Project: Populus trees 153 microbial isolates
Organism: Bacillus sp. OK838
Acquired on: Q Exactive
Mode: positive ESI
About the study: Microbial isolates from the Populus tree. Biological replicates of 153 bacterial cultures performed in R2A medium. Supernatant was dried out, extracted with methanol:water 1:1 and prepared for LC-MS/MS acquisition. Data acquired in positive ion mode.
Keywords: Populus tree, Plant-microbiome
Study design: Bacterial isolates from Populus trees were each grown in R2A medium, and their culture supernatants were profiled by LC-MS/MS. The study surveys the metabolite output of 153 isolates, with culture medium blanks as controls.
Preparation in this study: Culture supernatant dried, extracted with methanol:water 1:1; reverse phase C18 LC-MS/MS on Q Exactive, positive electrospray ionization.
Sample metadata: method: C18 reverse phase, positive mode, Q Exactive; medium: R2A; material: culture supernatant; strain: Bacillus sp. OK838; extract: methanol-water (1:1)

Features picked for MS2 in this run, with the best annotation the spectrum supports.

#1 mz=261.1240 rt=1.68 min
132.081:18% [C9H10N+],132.102:14%,136.076:45% [C8H10NO+],188.071:46% [C11H10NO2+ (loss of C3H7NO)],197.129:29%,205.097:26% [C11H13N2O2+ (loss of C3H4O)],216.114:21%,243.113:21% [C14H15N2O2+ (loss of H2O)],243.134:16%,261.124:100% [C14H17N2O3+ precursor]
Call: Composition C14H17N2O3+; not identified further.

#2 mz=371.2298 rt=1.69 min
127.087:52% [C6H11N2O+],129.102:82%,155.082:100% [C7H11N2O2+],197.129:18% [C10H17N2O2+],222.124:23% [C11H16N3O2+],226.155:24% [C11H20N3O2+],240.135:82% [C11H18N3O3+],254.150:33% [C12H20N3O3+],258.145:22% [C11H20N3O4+],371.229:44% [C17H31N4O5+ precursor]
Call: C17H31N4O5+; most likely C17H30N4O5 as [M+H]+. No structure assigned. Likely class: Polypeptides.

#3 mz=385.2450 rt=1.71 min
169.134:33% [C9H17N2O+],171.113:43% [C8H15N2O2+],183.149:65% [C10H19N2O+],197.129:59% [C10H17N2O2+],211.144:46% [C11H19N2O2+],215.139:41% [C10H19N2O3+],252.171:59% [C13H22N3O2+],270.182:100% [C13H24N3O3+],272.161:93% [C12H22N3O4+],385.244:35% [C18H33N4O5+ precursor]
Call: C18H33N4O5+; most likely C18H32N4O5 as [M+H]+. No structure assigned. Likely class: Polypeptides.
